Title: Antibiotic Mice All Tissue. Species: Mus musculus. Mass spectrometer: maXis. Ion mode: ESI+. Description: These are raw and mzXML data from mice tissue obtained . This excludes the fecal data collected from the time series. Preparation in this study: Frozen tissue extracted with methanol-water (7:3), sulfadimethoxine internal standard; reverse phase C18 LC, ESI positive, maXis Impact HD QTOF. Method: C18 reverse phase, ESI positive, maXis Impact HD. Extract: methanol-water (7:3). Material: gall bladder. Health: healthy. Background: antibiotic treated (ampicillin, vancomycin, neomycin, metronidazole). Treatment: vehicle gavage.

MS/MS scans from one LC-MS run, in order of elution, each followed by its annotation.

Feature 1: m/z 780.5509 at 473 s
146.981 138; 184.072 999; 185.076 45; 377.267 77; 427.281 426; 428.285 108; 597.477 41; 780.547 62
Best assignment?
Lipid PC 36:5 (C44H78NO8P, [M+H]+); chains and positions are not fixed. Confidence 0.92.
Annotated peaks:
780.547: C44H79NO8P+ (precursor)
377.267: C23H37O4+
184.072: C5H15NO4P+

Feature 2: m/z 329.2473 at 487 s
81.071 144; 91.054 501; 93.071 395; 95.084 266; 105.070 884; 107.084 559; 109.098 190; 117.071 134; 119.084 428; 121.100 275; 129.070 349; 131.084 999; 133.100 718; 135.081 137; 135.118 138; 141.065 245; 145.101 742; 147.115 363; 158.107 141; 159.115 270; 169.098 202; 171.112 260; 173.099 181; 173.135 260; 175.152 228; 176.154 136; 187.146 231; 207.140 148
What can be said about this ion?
The ion is C22H33O2+. Confidence 1.00.
Annotated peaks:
176.154: C13H20+•
159.115: C12H15+
147.115: C11H15+
145.101: C11H13+
135.081: C9H11O+
133.100: C10H13+
131.084: C10H11+
129.070: C10H9+
121.100: C9H13+
119.084: C9H11+
107.084: C8H11+
105.070: C8H9+
95.084: C7H11+
91.054: C7H7+

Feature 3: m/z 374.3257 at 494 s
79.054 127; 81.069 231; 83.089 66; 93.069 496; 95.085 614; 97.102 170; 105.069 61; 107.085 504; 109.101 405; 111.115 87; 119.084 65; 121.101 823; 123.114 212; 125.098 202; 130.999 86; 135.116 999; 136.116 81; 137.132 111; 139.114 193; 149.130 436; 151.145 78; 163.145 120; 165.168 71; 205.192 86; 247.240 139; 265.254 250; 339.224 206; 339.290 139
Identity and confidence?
Ion formula probably C21H44NO4+. Another ion of the same compound would help confirm this. Confidence 0.74.
Annotated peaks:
339.290: C21H39O3+
247.240: C18H31+
137.132: C10H17+
135.116: C10H15+
121.101: C9H13+
111.115: C8H15+
109.101: C8H13+
107.085: C8H11+
105.069: C8H9+
97.102: C7H13+
95.085: C7H11+
93.069: C7H9+
81.069: C6H9+
79.054: C6H7+

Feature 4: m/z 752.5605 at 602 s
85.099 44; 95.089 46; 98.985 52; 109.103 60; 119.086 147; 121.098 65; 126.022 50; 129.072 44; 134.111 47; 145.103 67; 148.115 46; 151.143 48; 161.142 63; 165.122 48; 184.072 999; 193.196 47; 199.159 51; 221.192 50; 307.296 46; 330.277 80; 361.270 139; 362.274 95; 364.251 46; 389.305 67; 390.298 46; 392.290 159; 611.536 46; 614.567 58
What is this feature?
Formula only (level 4): ion C43H79NO7P+; adduct uncertain.
Annotated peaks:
611.536: C41H71O3+
392.290: C20H43NO4P+
390.298: C24H40NO3+
389.305: C25H41O3+
361.270: C23H37O3+
330.277: C22H36NO+
307.296: C21H39O+
184.072: C5H15NO4P+
98.985: H4O4P+
